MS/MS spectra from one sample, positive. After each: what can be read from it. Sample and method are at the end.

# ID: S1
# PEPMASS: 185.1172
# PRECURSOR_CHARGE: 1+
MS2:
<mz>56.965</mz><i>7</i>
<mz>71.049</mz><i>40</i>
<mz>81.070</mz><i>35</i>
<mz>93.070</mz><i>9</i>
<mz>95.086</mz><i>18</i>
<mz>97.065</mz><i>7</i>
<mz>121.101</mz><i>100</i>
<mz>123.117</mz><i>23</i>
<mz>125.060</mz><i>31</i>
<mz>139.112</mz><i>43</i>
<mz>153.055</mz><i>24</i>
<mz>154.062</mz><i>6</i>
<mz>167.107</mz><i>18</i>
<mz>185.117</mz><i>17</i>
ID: Composition C10H17O3+; not identified further. Confidence 1.00. RT 154 s.
Peak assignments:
m/z 71.049 C4H7O+ (loss of C6H10O2)
m/z 81.070 C6H9+ (loss of C4H8O3)
m/z 93.070 C7H9+ (loss of C3H8O3)
m/z 95.086 C7H11+ (loss of C3H6O3)
m/z 97.065 C6H9O+ (loss of C4H8O2)
m/z 121.101 C9H13+ (loss of CH2O2 + H2O)
m/z 123.117 C9H15+ (loss of CH2O3)
m/z 125.060 C7H9O2+ (loss of C3H8O)
m/z 139.112 C9H15O+ (loss of CH2O2)
m/z 167.107 C10H15O2+ (loss of H2O)
m/z 185.117 precursor

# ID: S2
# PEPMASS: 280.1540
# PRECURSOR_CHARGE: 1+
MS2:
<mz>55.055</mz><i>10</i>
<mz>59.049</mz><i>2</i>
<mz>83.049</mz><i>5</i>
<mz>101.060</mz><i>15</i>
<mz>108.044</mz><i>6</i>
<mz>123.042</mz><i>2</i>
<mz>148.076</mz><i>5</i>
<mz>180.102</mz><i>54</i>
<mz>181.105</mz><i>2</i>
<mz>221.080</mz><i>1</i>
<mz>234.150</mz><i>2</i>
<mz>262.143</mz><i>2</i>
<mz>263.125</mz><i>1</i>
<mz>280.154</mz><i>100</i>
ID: Ion formula probably C15H22NO4+. Confidence 0.74. RT 135 s.
Peak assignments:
m/z 55.055 C4H7+
m/z 83.049 C5H7O+ (loss of C10H15NO3)
m/z 101.060 C5H9O2+ (loss of C10H13NO2)
m/z 108.044 C6H6NO+ (loss of C9H16O3)
m/z 148.076 C9H10NO+ (loss of C6H12O3)
m/z 180.102 C10H14NO2+ (loss of C5H8O2)
m/z 262.143 C15H20NO3+ (loss of H2O)
m/z 280.154 precursor

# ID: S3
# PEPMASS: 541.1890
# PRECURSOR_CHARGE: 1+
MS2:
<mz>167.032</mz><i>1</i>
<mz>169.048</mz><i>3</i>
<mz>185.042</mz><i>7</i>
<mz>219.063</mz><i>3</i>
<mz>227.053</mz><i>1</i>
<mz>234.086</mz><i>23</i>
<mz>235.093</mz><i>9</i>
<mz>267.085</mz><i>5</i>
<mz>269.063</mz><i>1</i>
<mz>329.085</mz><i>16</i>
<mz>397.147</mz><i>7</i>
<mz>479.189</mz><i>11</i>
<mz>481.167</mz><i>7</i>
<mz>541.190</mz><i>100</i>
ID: Ion C23H34NaO13+, likely [M+Na]+ of C23H34O13; structure open. Likely class: Saccharolipids. Confidence 0.99. RT 157 s.
Peak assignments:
m/z 169.048 C6H10NaO4+
m/z 185.042 C6H10NaO5+
m/z 219.063 C10H12NaO4+
m/z 234.086 C11H15NaO4+•
m/z 235.093 C11H16NaO4+
m/z 267.085 C11H16NaO6+
m/z 329.085 C12H18NaO9+
m/z 397.147 C17H26NaO9+ (loss of C6H8O4)
m/z 479.189 C22H32NaO10+ (loss of CH2O3)
m/z 481.167 C21H30NaO11+ (loss of C2H4O2)
m/z 541.190 precursor
Structure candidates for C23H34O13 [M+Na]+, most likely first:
COc1cc(CCCO)cc(OC)c1OC1OC(COC(=O)CC(C)(O)CC(=O)O)C(O)C(O)C1O (in silico) (0.21)
none of these (0.79)

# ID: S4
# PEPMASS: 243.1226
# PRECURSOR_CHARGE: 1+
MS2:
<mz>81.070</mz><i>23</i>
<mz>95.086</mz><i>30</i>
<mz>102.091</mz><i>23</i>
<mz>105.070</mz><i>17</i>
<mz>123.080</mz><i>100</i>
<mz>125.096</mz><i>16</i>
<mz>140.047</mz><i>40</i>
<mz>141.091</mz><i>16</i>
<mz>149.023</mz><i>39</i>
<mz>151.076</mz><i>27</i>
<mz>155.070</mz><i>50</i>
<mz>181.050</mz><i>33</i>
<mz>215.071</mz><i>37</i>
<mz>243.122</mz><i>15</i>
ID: Composition C12H19O5+; not identified further. Confidence 0.99. RT 145 s.
Peak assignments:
m/z 81.070 C6H9+ (loss of C6H10O5)
m/z 95.086 C7H11+ (loss of C5H8O5)
m/z 105.070 C8H9+ (loss of C4H10O5)
m/z 123.080 C8H11O+ (loss of C4H8O4)
m/z 125.096 C8H13O+ (loss of C4H6O4)
m/z 140.047 C7H8O3+•
m/z 141.091 C8H13O2+ (loss of C4H6O3)
m/z 151.076 C9H11O2+ (loss of C3H8O3)
m/z 155.070 C8H11O3+ (loss of C4H8O2)
m/z 181.050 C9H9O4+ (loss of C3H10O)
m/z 243.122 precursor

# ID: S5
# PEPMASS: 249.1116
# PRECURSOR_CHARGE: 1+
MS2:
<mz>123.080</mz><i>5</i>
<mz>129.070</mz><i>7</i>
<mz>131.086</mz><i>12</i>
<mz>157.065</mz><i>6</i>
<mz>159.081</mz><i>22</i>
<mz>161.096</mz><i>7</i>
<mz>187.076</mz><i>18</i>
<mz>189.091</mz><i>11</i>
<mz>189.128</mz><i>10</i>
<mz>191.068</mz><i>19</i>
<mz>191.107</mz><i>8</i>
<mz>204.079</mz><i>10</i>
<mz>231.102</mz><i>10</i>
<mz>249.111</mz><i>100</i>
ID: Composition C14H17O4+; not identified further. Confidence 1.00. RT 140 s.
Peak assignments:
m/z 123.080 C8H11O+ (loss of C6H6O3)
m/z 129.070 C10H9+ (loss of C4H8O4)
m/z 131.086 C10H11+ (loss of C4H6O4)
m/z 157.065 C11H9O+ (loss of C3H8O3)
m/z 159.081 C11H11O+ (loss of C3H6O3)
m/z 161.096 C11H13O+ (loss of C3H4O3)
m/z 187.076 C12H11O2+ (loss of C2H6O2)
m/z 189.091 C12H13O2+ (loss of C2H4O2)
m/z 191.107 C12H15O2+ (loss of C2H2O2)
m/z 204.079 C12H12O3+•
m/z 231.102 C14H15O3+ (loss of H2O)
m/z 249.111 precursor

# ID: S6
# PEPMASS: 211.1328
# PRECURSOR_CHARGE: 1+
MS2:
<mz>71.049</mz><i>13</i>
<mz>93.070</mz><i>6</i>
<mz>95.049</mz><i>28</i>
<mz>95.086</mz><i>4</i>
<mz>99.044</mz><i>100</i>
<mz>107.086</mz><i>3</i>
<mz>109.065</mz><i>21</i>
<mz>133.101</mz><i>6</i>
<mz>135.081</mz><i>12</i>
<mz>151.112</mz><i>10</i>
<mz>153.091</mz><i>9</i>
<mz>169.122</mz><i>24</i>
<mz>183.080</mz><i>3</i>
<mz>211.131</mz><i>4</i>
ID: Composition C12H19O3+; not identified further. Confidence 1.00. RT 135 s.
Peak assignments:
m/z 71.049 C4H7O+ (loss of C8H12O2)
m/z 93.070 C7H9+ (loss of C5H10O3)
m/z 95.049 C6H7O+ (loss of C6H12O2)
m/z 99.044 C5H7O2+ (loss of C7H12O)
m/z 109.065 C7H9O+ (loss of C5H10O2)
m/z 133.101 C10H13+ (loss of C2H6O3)
m/z 135.081 C9H11O+ (loss of C3H8O2)
m/z 151.112 C10H15O+ (loss of C2H4O2)
m/z 153.091 C9H13O2+ (loss of C3H6O)
m/z 169.122 C10H17O2+ (loss of C2H2O)
m/z 211.131 precursor

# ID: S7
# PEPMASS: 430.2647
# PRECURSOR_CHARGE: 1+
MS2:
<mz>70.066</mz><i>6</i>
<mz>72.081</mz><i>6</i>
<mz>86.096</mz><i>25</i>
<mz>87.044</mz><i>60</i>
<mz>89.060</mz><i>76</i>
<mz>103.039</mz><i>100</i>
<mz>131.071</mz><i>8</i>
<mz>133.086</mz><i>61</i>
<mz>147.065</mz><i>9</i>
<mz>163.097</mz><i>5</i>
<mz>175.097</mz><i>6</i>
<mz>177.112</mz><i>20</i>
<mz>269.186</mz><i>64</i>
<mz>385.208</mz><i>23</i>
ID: Composition C18H40NO10+; not identified further. Confidence 0.97. RT 149 s.
Peak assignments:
m/z 87.044 C4H7O2+
m/z 89.060 C4H9O2+
m/z 103.039 C4H7O3+
m/z 131.071 C6H11O3+
m/z 133.086 C6H13O3+
m/z 147.065 C6H11O4+
m/z 163.097 C7H15O4+
m/z 175.097 C8H15O4+
m/z 177.112 C8H17O4+
m/z 385.208 C16H33O10+ (loss of C2H7N)

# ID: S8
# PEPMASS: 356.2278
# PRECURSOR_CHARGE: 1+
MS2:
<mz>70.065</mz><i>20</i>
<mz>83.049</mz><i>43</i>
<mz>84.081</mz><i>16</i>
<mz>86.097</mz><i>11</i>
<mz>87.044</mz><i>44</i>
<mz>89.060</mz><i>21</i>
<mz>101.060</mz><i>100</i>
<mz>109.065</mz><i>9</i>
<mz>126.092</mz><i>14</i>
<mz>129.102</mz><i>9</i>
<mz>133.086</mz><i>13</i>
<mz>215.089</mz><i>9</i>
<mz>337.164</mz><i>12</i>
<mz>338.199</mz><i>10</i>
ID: Composition C15H34NO8+; not identified further. Confidence 1.00. RT 141 s.
Peak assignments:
m/z 83.049 C5H7O+
m/z 87.044 C4H7O2+
m/z 89.060 C4H9O2+
m/z 101.060 C5H9O2+
m/z 109.065 C7H9O+
m/z 133.086 C6H13O3+

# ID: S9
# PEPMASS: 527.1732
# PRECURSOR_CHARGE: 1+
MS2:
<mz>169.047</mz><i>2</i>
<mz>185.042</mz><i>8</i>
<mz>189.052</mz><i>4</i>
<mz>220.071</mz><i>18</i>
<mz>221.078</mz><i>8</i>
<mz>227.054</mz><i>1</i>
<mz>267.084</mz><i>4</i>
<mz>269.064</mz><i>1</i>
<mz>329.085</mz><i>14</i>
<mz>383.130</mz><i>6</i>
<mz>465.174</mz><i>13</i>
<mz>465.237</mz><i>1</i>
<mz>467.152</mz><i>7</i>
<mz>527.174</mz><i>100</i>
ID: Ion C22H32NaO13+, likely [M+Na]+ of C22H32O13; structure open. Likely class: Saccharolipids. Confidence 0.98. RT 146 s.
Peak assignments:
m/z 169.047 C6H10NaO4+
m/z 185.042 C6H10NaO5+
m/z 189.052 C9H10NaO3+
m/z 220.071 C10H13NaO4+•
m/z 221.078 C10H14NaO4+
m/z 267.084 C11H16NaO6+
m/z 269.064 C10H14NaO7+
m/z 329.085 C12H18NaO9+ (loss of C10H14O4)
m/z 383.130 C16H24NaO9+ (loss of C6H8O4)
m/z 465.174 C21H30NaO10+ (loss of CH2O3)
m/z 467.152 C20H28NaO11+ (loss of C2H4O2)
m/z 527.174 precursor
Structure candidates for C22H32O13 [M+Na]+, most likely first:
COc1cc(CCO)cc(OC)c1OC1OC(COC(=O)CC(C)(O)CC(=O)O)C(O)C(O)C1O (in silico) (0.10)
COc1cc(CC(O)CO)ccc1OC1OC(COC(=O)CC(C)(O)CC(=O)O)C(O)C(O)C1O (in silico) (0.04)
none of these (0.86)

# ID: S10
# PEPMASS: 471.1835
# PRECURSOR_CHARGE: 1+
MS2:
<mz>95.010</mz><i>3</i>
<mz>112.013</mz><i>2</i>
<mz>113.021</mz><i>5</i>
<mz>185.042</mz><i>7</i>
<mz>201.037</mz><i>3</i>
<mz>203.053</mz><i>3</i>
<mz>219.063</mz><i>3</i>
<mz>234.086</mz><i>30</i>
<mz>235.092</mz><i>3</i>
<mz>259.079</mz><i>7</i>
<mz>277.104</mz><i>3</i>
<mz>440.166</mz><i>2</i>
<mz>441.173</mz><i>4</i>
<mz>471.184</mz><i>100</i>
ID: Ion C20H32NaO11+, likely [M+Na]+ of C20H32O11; structure open. Likely class: Benzene and substituted derivatives. Confidence 1.00. RT 147 s.
Peak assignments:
m/z 95.010 C3H4NaO2+
m/z 113.021 C3H6NaO3+
m/z 185.042 C6H10NaO5+
m/z 201.037 C6H10NaO6+
m/z 203.053 C6H12NaO6+
m/z 219.063 C10H12NaO4+
m/z 234.086 C11H15NaO4+•
m/z 259.079 C9H16NaO7+
m/z 277.104 C13H18NaO5+ (loss of C7H14O6)
m/z 441.173 C19H30NaO10+ (loss of CH2O)
m/z 471.184 precursor
Structure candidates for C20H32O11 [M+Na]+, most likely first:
COc1cc(CCCO)cc(OC)c1OC(CO)COC1OC(CO)C(O)C(O)C1O (in silico) (0.19)
COc1cc(OC(CO)COC2OC(CO)C(O)C(O)C2O)c(OC)cc1CCCO (0.13)
none of these (0.68)

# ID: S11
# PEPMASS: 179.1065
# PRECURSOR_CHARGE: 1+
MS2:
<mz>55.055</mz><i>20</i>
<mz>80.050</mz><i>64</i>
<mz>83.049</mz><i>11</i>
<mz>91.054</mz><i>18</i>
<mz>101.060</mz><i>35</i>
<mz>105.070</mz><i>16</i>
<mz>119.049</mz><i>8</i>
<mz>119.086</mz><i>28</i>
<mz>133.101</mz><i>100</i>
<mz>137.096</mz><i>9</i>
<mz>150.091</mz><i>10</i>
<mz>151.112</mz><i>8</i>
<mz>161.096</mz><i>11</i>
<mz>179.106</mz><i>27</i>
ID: Composition C11H15O2+; not identified further. Confidence 0.99. RT 141 s.
Peak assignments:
m/z 55.055 C4H7+ (loss of C7H8O2)
m/z 83.049 C5H7O+ (loss of C6H8O)
m/z 91.054 C7H7+ (loss of C4H8O2)
m/z 101.060 C5H9O2+ (loss of C6H6)
m/z 105.070 C8H9+ (loss of C3H6O2)
m/z 119.049 C8H7O+ (loss of C3H8O)
m/z 119.086 C9H11+ (loss of C2H4O2)
m/z 133.101 C10H13+ (loss of CH2O2)
m/z 137.096 C9H13O+ (loss of C2H2O)
m/z 151.112 C10H15O+ (loss of CO)
m/z 161.096 C11H13O+ (loss of H2O)
m/z 179.106 precursor

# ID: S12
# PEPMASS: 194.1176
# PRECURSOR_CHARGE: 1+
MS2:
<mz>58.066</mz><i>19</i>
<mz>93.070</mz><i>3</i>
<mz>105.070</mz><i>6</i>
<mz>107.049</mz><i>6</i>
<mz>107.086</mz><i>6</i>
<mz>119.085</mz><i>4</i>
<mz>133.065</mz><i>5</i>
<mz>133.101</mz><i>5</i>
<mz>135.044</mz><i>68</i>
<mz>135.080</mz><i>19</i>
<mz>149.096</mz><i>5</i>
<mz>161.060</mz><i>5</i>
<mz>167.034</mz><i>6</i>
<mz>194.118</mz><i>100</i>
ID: Composition C11H16NO2+; not identified further. Confidence 0.99. RT 145 s.
Peak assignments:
m/z 58.066 C3H8N+ (loss of C8H8O2)
m/z 93.070 C7H9+ (loss of C4H7NO2)
m/z 105.070 C8H9+ (loss of C3H7NO2)
m/z 107.049 C7H7O+ (loss of C4H9NO)
m/z 107.086 C8H11+ (loss of C3H5NO2)
m/z 119.085 C9H11+ (loss of C2H5NO2)
m/z 133.065 C9H9O+ (loss of C2H7NO)
m/z 133.101 C10H13+ (loss of CH3NO2)
m/z 135.044 C8H7O2+ (loss of C3H9N)
m/z 135.080 C9H11O+ (loss of C2H5NO)
m/z 149.096 C10H13O+ (loss of CH3NO)
m/z 194.118 precursor

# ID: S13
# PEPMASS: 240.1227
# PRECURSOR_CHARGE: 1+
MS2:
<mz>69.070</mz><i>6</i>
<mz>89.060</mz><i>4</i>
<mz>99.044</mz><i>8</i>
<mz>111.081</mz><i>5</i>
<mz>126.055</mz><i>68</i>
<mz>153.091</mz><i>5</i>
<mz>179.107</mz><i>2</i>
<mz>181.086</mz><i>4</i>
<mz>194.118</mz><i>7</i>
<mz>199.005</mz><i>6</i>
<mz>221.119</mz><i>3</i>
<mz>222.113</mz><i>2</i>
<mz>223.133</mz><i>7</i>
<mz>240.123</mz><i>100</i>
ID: Ion C12H18NO4+, likely [M+H]+ of C12H17NO4; structure open. Confidence 0.97. RT 142 s.
Peak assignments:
m/z 69.070 C5H9+ (loss of C7H9NO4)
m/z 89.060 C4H9O2+ (loss of C8H9NO2)
m/z 99.044 C5H7O2+ (loss of C7H11NO2)
m/z 111.081 C7H11O+ (loss of C5H7NO3)
m/z 126.055 C6H8NO2+ (loss of C6H10O2)
m/z 153.091 C9H13O2+ (loss of C3H5NO2)
m/z 181.086 C10H13O3+ (loss of C2H5NO)
m/z 194.118 C11H16NO2+ (loss of CH2O2)
m/z 240.123 precursor

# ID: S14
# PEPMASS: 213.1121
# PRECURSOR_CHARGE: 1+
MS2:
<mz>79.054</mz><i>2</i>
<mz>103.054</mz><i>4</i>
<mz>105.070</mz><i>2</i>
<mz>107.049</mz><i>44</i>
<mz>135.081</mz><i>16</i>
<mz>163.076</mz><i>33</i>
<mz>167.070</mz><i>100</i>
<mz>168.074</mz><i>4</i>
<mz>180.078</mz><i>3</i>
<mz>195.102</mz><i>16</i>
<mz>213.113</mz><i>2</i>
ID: Composition C11H17O4+; not identified further. Likely class: Phenols. Confidence 1.00. RT 147 s.
Peak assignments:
m/z 107.049 C7H7O+ (loss of C4H10O3)
m/z 135.081 C9H11O+ (loss of C2H6O3)
m/z 163.076 C10H11O2+ (loss of CH6O2)
m/z 167.070 C9H11O3+ (loss of C2H6O)
m/z 195.102 C11H15O3+ (loss of H2O)
m/z 213.113 precursor

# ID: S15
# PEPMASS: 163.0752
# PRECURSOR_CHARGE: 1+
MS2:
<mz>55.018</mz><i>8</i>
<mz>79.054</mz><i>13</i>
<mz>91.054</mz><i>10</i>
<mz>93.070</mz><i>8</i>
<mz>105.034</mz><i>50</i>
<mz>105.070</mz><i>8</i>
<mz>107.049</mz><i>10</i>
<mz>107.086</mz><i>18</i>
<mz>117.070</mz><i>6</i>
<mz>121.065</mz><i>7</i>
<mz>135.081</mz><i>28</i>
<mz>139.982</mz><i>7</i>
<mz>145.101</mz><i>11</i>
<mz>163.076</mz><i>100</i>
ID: Composition C10H11O2+; not identified further. Confidence 1.00. RT 138 s.
Peak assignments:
m/z 55.018 C3H3O+ (loss of C7H8O)
m/z 79.054 C6H7+ (loss of C4H4O2)
m/z 91.054 C7H7+ (loss of C3H4O2)
m/z 93.070 C7H9+ (loss of C3H2O2)
m/z 105.034 C7H5O+ (loss of C3H6O)
m/z 105.070 C8H9+ (loss of C2H2O2)
m/z 107.049 C7H7O+ (loss of C3H4O)
m/z 107.086 C8H11+ (loss of C2O2)
m/z 117.070 C9H9+ (loss of CH2O2)
m/z 121.065 C8H9O+ (loss of C2H2O)
m/z 135.081 C9H11O+ (loss of CO)
m/z 163.076 precursor

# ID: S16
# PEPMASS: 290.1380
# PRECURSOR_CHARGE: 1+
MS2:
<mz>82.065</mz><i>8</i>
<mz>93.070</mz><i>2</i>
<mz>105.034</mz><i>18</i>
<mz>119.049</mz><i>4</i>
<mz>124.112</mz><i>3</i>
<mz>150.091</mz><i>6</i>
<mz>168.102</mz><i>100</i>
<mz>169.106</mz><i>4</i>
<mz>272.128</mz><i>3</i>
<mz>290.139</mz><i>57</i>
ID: Benzoylecgonine, C16H19NO4, [M+H]+, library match (level 2). SMILES CN1C2CCC1C(C(=O)O)C(OC(=O)c1ccccc1)C2. Class: Benzene and substituted derivatives. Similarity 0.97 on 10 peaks. RT 150 s.
Peak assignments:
m/z 82.065 C5H8N+
m/z 93.070 C7H9+ (loss of C9H11NO4)
m/z 105.034 C7H5O+ benzoyl
m/z 119.049 C8H7O+ (loss of C8H13NO3)
m/z 124.112 C8H14N+ (loss of C8H6O4)
m/z 150.091 C9H12NO+ (loss of C7H8O3)
m/z 168.102 C9H14NO2+ (piece *C1CC2CCC(C1C(=O)O)N2C)
m/z 272.128 C16H18NO3+ (loss of H2O)
m/z 290.139 precursor

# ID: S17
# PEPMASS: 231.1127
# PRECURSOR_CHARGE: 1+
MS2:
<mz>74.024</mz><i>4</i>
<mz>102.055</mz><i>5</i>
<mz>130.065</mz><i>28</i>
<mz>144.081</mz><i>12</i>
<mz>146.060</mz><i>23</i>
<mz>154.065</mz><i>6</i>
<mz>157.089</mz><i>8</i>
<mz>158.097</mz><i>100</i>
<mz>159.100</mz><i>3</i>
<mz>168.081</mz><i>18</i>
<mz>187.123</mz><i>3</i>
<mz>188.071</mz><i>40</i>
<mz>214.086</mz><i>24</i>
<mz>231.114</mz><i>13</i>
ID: [M+H]+ of Tetrahydroharman-3-carboxylic acid (C13H14N2O2); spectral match. CC1NC(C(=O)O)Cc2c1[nH]c1ccccc21 Stereochemistry is not determined. RT 136 s.
Peak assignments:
m/z 74.024 C2H4NO2+ (loss of C11H11N)
m/z 102.055 C4H8NO2+ (loss of C9H7N)
m/z 130.065 C9H8N+ indolylmethyl (quinolinium)
m/z 144.081 C10H10N+ (loss of C3H5NO2)
m/z 146.060 C9H8NO+ (loss of C4H7NO)
m/z 154.065 C11H8N+ (loss of C2H7NO2)
m/z 158.097 C11H12N+ (loss of C2H3NO2)
m/z 168.081 C12H10N+ (loss of CH5NO2)
m/z 187.123 C12H15N2+ (loss of CO2)
m/z 188.071 C11H10NO2+ (loss of C2H5N)
m/z 214.086 C13H12NO2+ (loss of NH3)
m/z 231.114 precursor

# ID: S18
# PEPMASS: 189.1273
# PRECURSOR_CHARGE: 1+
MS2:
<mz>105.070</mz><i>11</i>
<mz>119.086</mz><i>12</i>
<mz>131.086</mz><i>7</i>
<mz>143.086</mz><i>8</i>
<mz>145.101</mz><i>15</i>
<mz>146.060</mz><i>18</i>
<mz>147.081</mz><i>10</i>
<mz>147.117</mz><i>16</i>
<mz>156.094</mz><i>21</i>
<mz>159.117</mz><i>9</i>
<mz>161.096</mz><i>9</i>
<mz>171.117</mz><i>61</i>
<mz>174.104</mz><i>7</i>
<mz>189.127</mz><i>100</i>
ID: Composition C13H17O+; not identified further. Confidence 1.00. RT 137 s.
Peak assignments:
m/z 105.070 C8H9+ (loss of C5H8O)
m/z 119.086 C9H11+ (loss of C4H6O)
m/z 131.086 C10H11+ (loss of C3H6O)
m/z 143.086 C11H11+ (loss of C2H6O)
m/z 145.101 C11H13+ (loss of C2H4O)
m/z 147.081 C10H11O+ (loss of C3H6)
m/z 147.117 C11H15+ (loss of C2H2O)
m/z 156.094 C12H12+•
m/z 159.117 C12H15+ (loss of CH2O)
m/z 161.096 C11H13O+ (loss of C2H4)
m/z 171.117 C13H15+ (loss of H2O)
m/z 174.104 C12H14O+•
m/z 189.127 precursor

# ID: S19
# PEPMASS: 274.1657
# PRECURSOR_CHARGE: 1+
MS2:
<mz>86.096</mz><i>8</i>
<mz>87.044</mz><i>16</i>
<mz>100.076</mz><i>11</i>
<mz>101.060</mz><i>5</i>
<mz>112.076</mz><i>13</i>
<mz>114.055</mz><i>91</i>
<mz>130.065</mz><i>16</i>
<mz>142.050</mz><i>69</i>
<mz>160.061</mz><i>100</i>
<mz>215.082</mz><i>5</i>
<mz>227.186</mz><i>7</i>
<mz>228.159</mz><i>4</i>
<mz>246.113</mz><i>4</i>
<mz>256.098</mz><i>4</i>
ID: Ion C13H24NO5+, likely [M+H]+ of C13H23NO5; structure open. Likely class: Carboxylic acids and derivatives. Confidence 0.96. RT 148 s.
Peak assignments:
m/z 86.096 C5H12N+ (loss of C8H12O5)
m/z 87.044 C4H7O2+ (loss of C9H17NO3)
m/z 100.076 C5H10NO+ (loss of C8H14O4)
m/z 101.060 C5H9O2+ (loss of C8H15NO3)
m/z 112.076 C6H10NO+ (loss of C7H14O4)
m/z 114.055 C5H8NO2+ (loss of C8H16O3)
m/z 130.065 C9H8N+ (loss of C4H16O5)
m/z 142.050 C6H8NO3+ (loss of C7H16O2)
m/z 160.061 C6H10NO4+ (loss of C7H14O)
m/z 228.159 C12H22NO3+ (loss of CH2O2)
Structure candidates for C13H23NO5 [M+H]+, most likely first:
CCCCCC(=O)CC(NCCCC(=O)O)C(=O)O (in silico) (0.21)
none of these (0.79)

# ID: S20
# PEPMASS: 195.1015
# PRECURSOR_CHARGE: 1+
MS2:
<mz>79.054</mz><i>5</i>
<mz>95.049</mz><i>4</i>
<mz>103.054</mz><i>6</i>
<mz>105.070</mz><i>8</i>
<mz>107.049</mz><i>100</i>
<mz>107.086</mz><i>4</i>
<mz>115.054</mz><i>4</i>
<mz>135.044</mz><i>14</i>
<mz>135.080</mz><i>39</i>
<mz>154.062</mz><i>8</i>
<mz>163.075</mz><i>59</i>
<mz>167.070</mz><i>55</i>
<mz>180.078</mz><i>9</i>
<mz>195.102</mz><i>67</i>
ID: Composition C11H15O3+; not identified further. Confidence 1.00. RT 138 s.
Peak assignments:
m/z 79.054 C6H7+ (loss of C5H8O3)
m/z 103.054 C8H7+ (loss of C3H8O3)
m/z 105.070 C8H9+ (loss of C3H6O3)
m/z 107.049 C7H7O+ (loss of C4H8O2)
m/z 115.054 C9H7+ (loss of C2H8O3)
m/z 135.044 C8H7O2+ (loss of C3H8O)
m/z 135.080 C9H11O+ (loss of C2H4O2)
m/z 163.075 C10H11O2+ (loss of CH4O)
m/z 167.070 C9H11O3+ (loss of C2H4)
m/z 195.102 precursor
Structure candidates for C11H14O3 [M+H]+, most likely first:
2,6-Dimethoxy-4-(1-propenyl)phenol, CC=Cc1cc(OC)c(O)c(OC)c1 (0.16)
none of these (0.84)

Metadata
Organism or sample type: Homo sapiens
Mass spectrometer: Q Exactive
Sample: swab type: S2; material: feces; extract: 100% water; method: C18 RP-UHPLC Q Exactive positive
Project: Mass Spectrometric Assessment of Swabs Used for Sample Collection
Tags: Swab, metabolomics, GNPS, feces
MassIVE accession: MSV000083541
